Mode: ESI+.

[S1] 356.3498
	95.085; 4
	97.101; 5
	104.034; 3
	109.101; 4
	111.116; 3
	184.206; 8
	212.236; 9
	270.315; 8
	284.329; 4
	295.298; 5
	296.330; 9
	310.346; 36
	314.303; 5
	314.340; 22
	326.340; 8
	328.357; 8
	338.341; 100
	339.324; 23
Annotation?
Ion formula probably C22H46NO2+. (p = 0.80). RT = 34.1 min.
Fragment ions: 97.101: C7H13+; 109.101: C8H13+; 184.206: C12H26N+; 212.236: C14H30N+; 270.315: C18H40N+; 295.298: C20H39O+; 296.330: C20H42N+; 310.346: C21H44N+; 314.303: C19H40NO2+; 314.340: C20H44NO+; 326.340: C21H44NO+; 328.357: C21H46NO+; 338.341: C22H44NO+; 339.324: C22H43O2+

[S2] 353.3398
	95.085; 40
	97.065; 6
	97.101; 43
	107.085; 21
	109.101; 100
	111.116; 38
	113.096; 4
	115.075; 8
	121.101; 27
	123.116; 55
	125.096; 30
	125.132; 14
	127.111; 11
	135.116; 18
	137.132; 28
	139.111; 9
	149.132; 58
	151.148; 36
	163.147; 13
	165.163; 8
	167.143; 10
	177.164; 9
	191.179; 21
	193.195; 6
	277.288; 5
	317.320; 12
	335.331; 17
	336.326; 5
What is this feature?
Ion C23H45O2+, likely [M+H]+ of C23H44O2; structure open. (p = 0.91). RT = 34.3 min.
Fragment ions: 95.085: C7H11+; 97.065: C6H9O+; 97.101: C7H13+; 107.085: C8H11+; 109.101: C8H13+; 111.116: C8H15+; 113.096: C7H13O+; 115.075: C6H11O2+; 121.101: C9H13+; 123.116: C9H15+; 125.096: C8H13O+; 125.132: C9H17+; 127.111: C8H15O+; 135.116: C10H15+; 137.132: C10H17+; 139.111: C9H15O+; 149.132: C11H17+; 151.148: C11H19+; 163.147: C12H19+; 165.163: C12H21+; 167.143: C11H19O+; 177.164: C13H21+; 191.179: C14H23+; 193.195: C14H25+; 277.288: C20H37+; 317.320: C23H41+

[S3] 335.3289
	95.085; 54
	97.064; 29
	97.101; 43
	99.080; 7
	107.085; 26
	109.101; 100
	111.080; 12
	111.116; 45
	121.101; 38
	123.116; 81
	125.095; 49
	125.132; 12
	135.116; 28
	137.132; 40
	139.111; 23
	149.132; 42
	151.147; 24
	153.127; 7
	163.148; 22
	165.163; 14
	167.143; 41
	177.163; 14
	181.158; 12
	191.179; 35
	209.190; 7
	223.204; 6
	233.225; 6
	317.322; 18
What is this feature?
Composition C23H43O+; not identified further. (p = 1.00). RT = 34.4 min.
Fragment ions: 95.085: C7H11+; 97.064: C6H9O+; 97.101: C7H13+; 99.080: C6H11O+; 107.085: C8H11+; 109.101: C8H13+; 111.080: C7H11O+; 111.116: C8H15+; 121.101: C9H13+; 123.116: C9H15+; 125.095: C8H13O+; 125.132: C9H17+; 135.116: C10H15+; 137.132: C10H17+; 139.111: C9H15O+; 149.132: C11H17+; 151.147: C11H19+; 153.127: C10H17O+; 163.148: C12H19+; 165.163: C12H21+; 167.143: C11H19O+; 177.163: C13H21+; 181.158: C12H21O+; 191.179: C14H23+; 209.190: C14H25O+; 223.204: C15H27O+; 233.225: C17H29+

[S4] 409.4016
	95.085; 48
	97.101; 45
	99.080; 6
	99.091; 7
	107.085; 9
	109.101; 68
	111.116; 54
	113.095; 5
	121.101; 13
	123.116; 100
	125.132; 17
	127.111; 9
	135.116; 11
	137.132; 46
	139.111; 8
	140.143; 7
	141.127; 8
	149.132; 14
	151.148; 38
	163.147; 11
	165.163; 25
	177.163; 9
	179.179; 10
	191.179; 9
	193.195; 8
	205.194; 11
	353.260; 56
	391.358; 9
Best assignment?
Ion C27H53O2+, likely [M+H]+ of C27H52O2; structure open. (p = 0.93). RT = 34.4 min.
Fragment ions: 95.085: C7H11+; 97.101: C7H13+; 99.080: C6H11O+; 107.085: C8H11+; 109.101: C8H13+; 111.116: C8H15+; 113.095: C7H13O+; 121.101: C9H13+; 123.116: C9H15+; 125.132: C9H17+; 127.111: C8H15O+; 135.116: C10H15+; 137.132: C10H17+; 139.111: C9H15O+; 141.127: C9H17O+; 149.132: C11H17+; 151.148: C11H19+; 163.147: C12H19+; 165.163: C12H21+; 177.163: C13H21+; 179.179: C13H23+; 191.179: C14H23+; 193.195: C14H25+; 205.194: C15H25+

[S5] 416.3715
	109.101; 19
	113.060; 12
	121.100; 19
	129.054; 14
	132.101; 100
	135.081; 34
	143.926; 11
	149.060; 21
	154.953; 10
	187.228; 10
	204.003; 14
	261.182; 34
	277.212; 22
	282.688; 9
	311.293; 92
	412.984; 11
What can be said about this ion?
Composition C24H50NO4+; not identified further. (p = 0.91). RT = 34.5 min.
Fragment ions: 109.101: C8H13+; 113.060: C6H9O2+; 121.100: C9H13+; 129.054: C6H9O3+; 132.101: C6H14NO2+; 135.081: C9H11O+; 311.293: C20H39O2+
Possible structures (probability): 0.16 CCCCCCCCCCCCCCCCCC(=O)OCCN(CCO)CCO as [M+H]+; 0.04 Dilauroyl peroxide, CCCCCCCCCCCC(=O)OOC(=O)CCCCCCCCCCC as [M+NH4]+; 0.03 10-oxo-10-tetradecoxydecanoic acid, CCCCCCCCCCCCCCOC(=O)CCCCCCCCC(=O)O as [M+NH4]+; 0.77 none of these

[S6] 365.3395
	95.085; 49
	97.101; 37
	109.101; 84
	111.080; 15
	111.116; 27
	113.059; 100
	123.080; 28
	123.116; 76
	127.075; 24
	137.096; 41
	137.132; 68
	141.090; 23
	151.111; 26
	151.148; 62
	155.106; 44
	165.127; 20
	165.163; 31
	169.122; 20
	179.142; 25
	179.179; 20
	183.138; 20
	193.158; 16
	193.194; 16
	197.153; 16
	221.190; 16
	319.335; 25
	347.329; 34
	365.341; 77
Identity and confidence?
Composition C24H45O2+; not identified further. (p = 0.96). RT = 34.6 min.
Fragment ions: 95.085: C7H11+; 97.101: C7H13+; 109.101: C8H13+; 111.080: C7H11O+; 111.116: C8H15+; 113.059: C6H9O2+; 123.080: C8H11O+; 123.116: C9H15+; 127.075: C7H11O2+; 137.096: C9H13O+; 137.132: C10H17+; 141.090: C8H13O2+; 151.111: C10H15O+; 151.148: C11H19+; 155.106: C9H15O2+; 165.127: C11H17O+; 165.163: C12H21+; 169.122: C10H17O2+; 179.142: C12H19O+; 179.179: C13H23+; 183.138: C11H19O2+; 193.158: C13H21O+; 193.194: C14H25+; 197.153: C12H21O2+; 221.190: C15H25O+; 319.335: C23H43+; 347.329: C24H43O+; 365.341: precursor

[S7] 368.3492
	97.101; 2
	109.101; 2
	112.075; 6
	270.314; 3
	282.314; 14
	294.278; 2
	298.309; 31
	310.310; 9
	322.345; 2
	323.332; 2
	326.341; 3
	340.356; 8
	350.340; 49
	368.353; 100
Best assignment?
Ion C23H46NO2+; neutral C23H45NO2, RDBE 2; structure open. RT = 34.6 min.
Fragment ions: 112.075: C6H10NO+; 270.314: C18H40N+; 282.314: C19H40N+; 294.278: C19H36NO+; 298.309: C19H40NO+; 310.310: C20H40NO+; 326.341: C21H44NO+; 340.356: C22H46NO+; 350.340: C23H44NO+; 368.353: precursor

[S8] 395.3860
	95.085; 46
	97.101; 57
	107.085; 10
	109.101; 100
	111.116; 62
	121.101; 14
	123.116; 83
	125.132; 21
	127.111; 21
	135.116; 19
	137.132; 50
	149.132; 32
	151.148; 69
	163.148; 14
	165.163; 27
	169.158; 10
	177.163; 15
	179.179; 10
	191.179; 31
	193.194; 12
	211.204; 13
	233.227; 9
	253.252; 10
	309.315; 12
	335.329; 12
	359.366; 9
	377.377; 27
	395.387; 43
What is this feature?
Ion C26H51O2+, likely [M+H]+ of C26H50O2; structure open. (p = 0.81). RT = 34.6 min.
Fragment ions: 95.085: C7H11+; 97.101: C7H13+; 107.085: C8H11+; 109.101: C8H13+; 111.116: C8H15+; 121.101: C9H13+; 123.116: C9H15+; 125.132: C9H17+; 127.111: C8H15O+; 135.116: C10H15+; 137.132: C10H17+; 149.132: C11H17+; 151.148: C11H19+; 163.148: C12H19+; 165.163: C12H21+; 169.158: C11H21O+; 177.163: C13H21+; 179.179: C13H23+; 191.179: C14H23+; 193.194: C14H25+; 211.204: C14H27O+; 253.252: C17H33O+; 309.315: C21H41O+; 335.329: C23H43O+; 359.366: C26H47+; 377.377: C26H49O+; 395.387: precursor

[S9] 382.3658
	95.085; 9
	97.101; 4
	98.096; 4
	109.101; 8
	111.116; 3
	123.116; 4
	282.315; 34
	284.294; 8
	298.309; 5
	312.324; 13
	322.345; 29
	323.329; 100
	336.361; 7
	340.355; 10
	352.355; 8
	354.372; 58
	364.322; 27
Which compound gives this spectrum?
Ion C24H48NO2+, likely [M+H]+ of C24H47NO2; structure open. (p = 0.76). RT = 35.2 min.
Fragment ions: 95.085: C7H11+; 97.101: C7H13+; 109.101: C8H13+; 282.315: C19H40N+; 284.294: C18H38NO+; 298.309: C19H40NO+; 312.324: C20H42NO+; 322.345: C22H44N+; 323.329: C22H43O+; 336.361: C23H46N+; 340.355: C22H46NO+; 352.355: C23H46NO+; 354.372: C23H48NO+

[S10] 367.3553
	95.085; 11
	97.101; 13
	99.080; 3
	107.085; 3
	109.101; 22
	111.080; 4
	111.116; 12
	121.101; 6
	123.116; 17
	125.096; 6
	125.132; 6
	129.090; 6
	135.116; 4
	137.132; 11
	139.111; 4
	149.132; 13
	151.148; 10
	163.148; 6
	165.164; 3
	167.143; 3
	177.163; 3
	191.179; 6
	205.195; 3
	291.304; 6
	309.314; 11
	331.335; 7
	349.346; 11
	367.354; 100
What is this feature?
Ion C24H47O2+, likely [M+H]+ of C24H46O2; structure open. (p = 0.93). RT = 35.3 min.
Fragment ions: 95.085: C7H11+; 97.101: C7H13+; 99.080: C6H11O+; 107.085: C8H11+; 109.101: C8H13+; 111.080: C7H11O+; 111.116: C8H15+; 121.101: C9H13+; 123.116: C9H15+; 125.096: C8H13O+; 125.132: C9H17+; 129.090: C7H13O2+; 135.116: C10H15+; 137.132: C10H17+; 139.111: C9H15O+; 149.132: C11H17+; 151.148: C11H19+; 163.148: C12H19+; 165.164: C12H21+; 167.143: C11H19O+; 177.163: C13H21+; 191.179: C14H23+; 291.304: C21H39+; 309.314: C21H41O+; 331.335: C24H43+; 349.346: C24H45O+; 367.354: precursor

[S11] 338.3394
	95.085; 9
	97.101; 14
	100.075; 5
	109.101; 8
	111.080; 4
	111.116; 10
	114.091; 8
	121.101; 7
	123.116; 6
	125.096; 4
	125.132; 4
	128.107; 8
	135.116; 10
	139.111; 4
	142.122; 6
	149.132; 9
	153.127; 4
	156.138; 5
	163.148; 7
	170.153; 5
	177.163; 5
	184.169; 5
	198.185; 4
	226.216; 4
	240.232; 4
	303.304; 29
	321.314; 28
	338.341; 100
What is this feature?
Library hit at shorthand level: FA 22:1 amide | C22H43NO | [M+H]+. (fatty acid amide). RT = 35.4 min.
Fragment ions: 97.101: C7H13+; 109.101: C8H13+; 111.116: C8H15+; 114.091: C6H12NO+; 121.101: C9H13+; 123.116: C9H15+; 125.132: C9H17+; 128.107: C7H14NO+; 135.116: C10H15+; 139.111: C9H15O+; 142.122: C8H16NO+; 149.132: C11H17+; 153.127: C10H17O+; 156.138: C9H18NO+; 163.148: C12H19+; 170.153: C10H20NO+; 177.163: C13H21+; 184.169: C11H22NO+; 198.185: C12H24NO+; 226.216: C14H28NO+; 240.232: C15H30NO+; 303.304: C22H39+; 321.314: C22H41O+; 338.341: precursor

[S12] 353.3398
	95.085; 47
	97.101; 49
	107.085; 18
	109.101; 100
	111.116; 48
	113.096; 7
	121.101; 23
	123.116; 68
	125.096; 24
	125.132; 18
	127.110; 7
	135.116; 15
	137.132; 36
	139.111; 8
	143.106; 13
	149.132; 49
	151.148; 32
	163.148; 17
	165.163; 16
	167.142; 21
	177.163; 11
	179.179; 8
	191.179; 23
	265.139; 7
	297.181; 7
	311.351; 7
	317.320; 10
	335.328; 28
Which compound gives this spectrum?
Ion C23H45O2+, likely [M+H]+ of C23H44O2; structure open. (p = 0.90). RT = 35.5 min.
Fragment ions: 95.085: C7H11+; 97.101: C7H13+; 107.085: C8H11+; 109.101: C8H13+; 111.116: C8H15+; 113.096: C7H13O+; 121.101: C9H13+; 123.116: C9H15+; 125.096: C8H13O+; 125.132: C9H17+; 135.116: C10H15+; 137.132: C10H17+; 139.111: C9H15O+; 143.106: C8H15O2+; 149.132: C11H17+; 151.148: C11H19+; 163.148: C12H19+; 165.163: C12H21+; 167.142: C11H19O+; 177.163: C13H21+; 179.179: C13H23+; 191.179: C14H23+; 335.328: C23H43O+

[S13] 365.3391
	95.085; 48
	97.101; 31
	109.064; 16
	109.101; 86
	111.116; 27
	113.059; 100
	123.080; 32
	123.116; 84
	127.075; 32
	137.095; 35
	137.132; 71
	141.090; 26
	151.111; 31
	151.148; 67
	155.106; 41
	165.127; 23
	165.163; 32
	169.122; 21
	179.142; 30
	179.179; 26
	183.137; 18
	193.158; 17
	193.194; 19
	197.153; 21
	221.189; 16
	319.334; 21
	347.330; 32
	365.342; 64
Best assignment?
Composition C24H45O2+; not identified further. (p = 0.96). RT = 35.6 min.
Fragment ions: 95.085: C7H11+; 97.101: C7H13+; 109.064: C7H9O+; 109.101: C8H13+; 111.116: C8H15+; 113.059: C6H9O2+; 123.080: C8H11O+; 123.116: C9H15+; 127.075: C7H11O2+; 137.095: C9H13O+; 137.132: C10H17+; 141.090: C8H13O2+; 151.111: C10H15O+; 151.148: C11H19+; 155.106: C9H15O2+; 165.127: C11H17O+; 165.163: C12H21+; 169.122: C10H17O2+; 179.142: C12H19O+; 179.179: C13H23+; 183.137: C11H19O2+; 193.158: C13H21O+; 193.194: C14H25+; 197.153: C12H21O2+; 221.189: C15H25O+; 319.334: C23H43+; 347.330: C24H43O+; 365.342: precursor

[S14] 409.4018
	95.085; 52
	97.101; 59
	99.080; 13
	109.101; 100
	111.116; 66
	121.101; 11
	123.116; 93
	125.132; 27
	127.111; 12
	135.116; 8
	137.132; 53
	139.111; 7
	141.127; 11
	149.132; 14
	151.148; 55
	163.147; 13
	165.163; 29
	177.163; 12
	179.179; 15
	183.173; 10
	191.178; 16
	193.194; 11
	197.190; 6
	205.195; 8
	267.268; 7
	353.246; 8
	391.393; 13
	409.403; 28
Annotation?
Ion C27H53O2+, likely [M+H]+ of C27H52O2; structure open. (p = 0.94). RT = 36.6 min.
Fragment ions: 95.085: C7H11+; 97.101: C7H13+; 99.080: C6H11O+; 109.101: C8H13+; 111.116: C8H15+; 121.101: C9H13+; 123.116: C9H15+; 125.132: C9H17+; 127.111: C8H15O+; 135.116: C10H15+; 137.132: C10H17+; 139.111: C9H15O+; 141.127: C9H17O+; 149.132: C11H17+; 151.148: C11H19+; 163.147: C12H19+; 165.163: C12H21+; 177.163: C13H21+; 179.179: C13H23+; 183.173: C12H23O+; 191.178: C14H23+; 193.194: C14H25+; 197.190: C13H25O+; 267.268: C18H35O+; 391.393: C27H51O+; 409.403: precursor

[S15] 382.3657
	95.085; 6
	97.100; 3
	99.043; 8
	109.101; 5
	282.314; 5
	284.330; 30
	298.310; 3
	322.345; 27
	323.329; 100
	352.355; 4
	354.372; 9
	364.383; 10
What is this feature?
Ion C24H48NO2+, likely [M+H]+ of C24H47NO2; structure open. (p = 0.71). RT = 36.6 min.
Fragment ions: 95.085: C7H11+; 99.043: C5H7O2+; 109.101: C8H13+; 282.314: C19H40N+; 284.330: C19H42N+; 322.345: C22H44N+; 323.329: C22H43O+; 352.355: C23H46NO+; 354.372: C23H48NO+

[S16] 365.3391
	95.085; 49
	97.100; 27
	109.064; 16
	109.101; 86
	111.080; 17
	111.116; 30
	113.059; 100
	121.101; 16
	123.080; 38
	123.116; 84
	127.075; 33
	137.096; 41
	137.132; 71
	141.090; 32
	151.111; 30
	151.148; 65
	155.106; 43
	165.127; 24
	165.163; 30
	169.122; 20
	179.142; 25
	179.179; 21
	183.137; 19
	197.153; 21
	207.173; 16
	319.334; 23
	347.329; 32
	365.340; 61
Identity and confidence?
Composition C24H45O2+; not identified further. (p = 0.96). RT = 36.7 min.
Fragment ions: 95.085: C7H11+; 97.100: C7H13+; 109.064: C7H9O+; 109.101: C8H13+; 111.080: C7H11O+; 111.116: C8H15+; 113.059: C6H9O2+; 121.101: C9H13+; 123.080: C8H11O+; 123.116: C9H15+; 127.075: C7H11O2+; 137.096: C9H13O+; 137.132: C10H17+; 141.090: C8H13O2+; 151.111: C10H15O+; 151.148: C11H19+; 155.106: C9H15O2+; 165.127: C11H17O+; 165.163: C12H21+; 169.122: C10H17O2+; 179.142: C12H19O+; 179.179: C13H23+; 183.137: C11H19O2+; 197.153: C12H21O2+; 207.173: C14H23O+; 319.334: C23H43+; 347.329: C24H43O+; 365.340: precursor

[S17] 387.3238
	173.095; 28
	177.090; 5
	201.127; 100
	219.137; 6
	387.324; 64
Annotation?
Ion formula probably C26H43O2+. (p = 0.64). RT = 36.9 min.
Fragment ions: 173.095: C12H13O+; 177.090: C11H13O2+; 201.127: C14H17O+; 219.137: C14H19O2+; 387.324: precursor

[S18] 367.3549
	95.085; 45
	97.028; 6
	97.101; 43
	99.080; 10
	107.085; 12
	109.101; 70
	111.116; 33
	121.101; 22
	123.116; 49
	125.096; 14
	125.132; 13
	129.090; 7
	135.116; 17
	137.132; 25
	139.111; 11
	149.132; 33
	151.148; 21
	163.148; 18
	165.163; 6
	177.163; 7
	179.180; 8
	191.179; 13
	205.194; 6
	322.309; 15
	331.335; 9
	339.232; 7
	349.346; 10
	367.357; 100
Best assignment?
Composition C24H47O2+; not identified further. (p = 1.00). RT = 37.2 min.
Fragment ions: 95.085: C7H11+; 97.101: C7H13+; 99.080: C6H11O+; 107.085: C8H11+; 109.101: C8H13+; 111.116: C8H15+; 121.101: C9H13+; 123.116: C9H15+; 125.096: C8H13O+; 125.132: C9H17+; 129.090: C7H13O2+; 135.116: C10H15+; 137.132: C10H17+; 139.111: C9H15O+; 149.132: C11H17+; 151.148: C11H19+; 163.148: C12H19+; 165.163: C12H21+; 177.163: C13H21+; 191.179: C14H23+; 331.335: C24H43+; 349.346: C24H45O+; 367.357: precursor

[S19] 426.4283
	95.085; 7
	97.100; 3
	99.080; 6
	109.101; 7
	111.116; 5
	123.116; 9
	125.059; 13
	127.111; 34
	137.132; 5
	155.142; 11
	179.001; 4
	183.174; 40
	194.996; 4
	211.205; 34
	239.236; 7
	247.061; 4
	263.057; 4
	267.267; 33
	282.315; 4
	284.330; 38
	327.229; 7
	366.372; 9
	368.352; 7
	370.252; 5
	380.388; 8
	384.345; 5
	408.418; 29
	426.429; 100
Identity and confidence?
Composition C27H56NO2+; not identified further. (p = 0.97). RT = 37.2 min.
Fragment ions: 95.085: C7H11+; 97.100: C7H13+; 99.080: C6H11O+; 109.101: C8H13+; 111.116: C8H15+; 123.116: C9H15+; 127.111: C8H15O+; 137.132: C10H17+; 155.142: C10H19O+; 183.174: C12H23O+; 211.205: C14H27O+; 239.236: C16H31O+; 267.267: C18H35O+; 282.315: C19H40N+; 284.330: C19H42N+; 366.372: C24H48NO+; 368.352: C23H46NO2+; 380.388: C25H50NO+; 408.418: C27H54NO+; 426.429: precursor

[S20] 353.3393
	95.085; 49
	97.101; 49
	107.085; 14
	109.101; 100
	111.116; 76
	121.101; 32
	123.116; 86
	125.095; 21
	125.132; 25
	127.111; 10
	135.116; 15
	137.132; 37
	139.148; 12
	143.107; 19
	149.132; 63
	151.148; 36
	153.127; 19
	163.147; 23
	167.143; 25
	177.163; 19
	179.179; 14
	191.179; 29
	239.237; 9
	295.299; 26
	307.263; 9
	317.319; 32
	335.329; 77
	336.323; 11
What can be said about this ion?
Ion C23H45O2+, likely [M+H]+ of C23H44O2; structure open. (p = 0.89). RT = 37.4 min.
Fragment ions: 95.085: C7H11+; 97.101: C7H13+; 107.085: C8H11+; 109.101: C8H13+; 111.116: C8H15+; 121.101: C9H13+; 123.116: C9H15+; 125.095: C8H13O+; 125.132: C9H17+; 127.111: C8H15O+; 135.116: C10H15+; 137.132: C10H17+; 139.148: C10H19+; 143.107: C8H15O2+; 149.132: C11H17+; 151.148: C11H19+; 153.127: C10H17O+; 163.147: C12H19+; 167.143: C11H19O+; 177.163: C13H21+; 179.179: C13H23+; 191.179: C14H23+; 239.237: C16H31O+; 295.299: C20H39O+; 317.319: C23H41+; 335.329: C23H43O+

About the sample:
Species: Homo sapiens
Acquired on: LTQ Orbitrap Velos
Preparation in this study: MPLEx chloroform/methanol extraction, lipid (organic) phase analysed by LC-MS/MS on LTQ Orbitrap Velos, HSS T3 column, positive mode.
Extract: MPLEx chloroform phase (lipids)
Material: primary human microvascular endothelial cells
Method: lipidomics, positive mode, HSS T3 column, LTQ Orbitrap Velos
Time: 36 h
Treatment: icMERS-CoV infection
Project: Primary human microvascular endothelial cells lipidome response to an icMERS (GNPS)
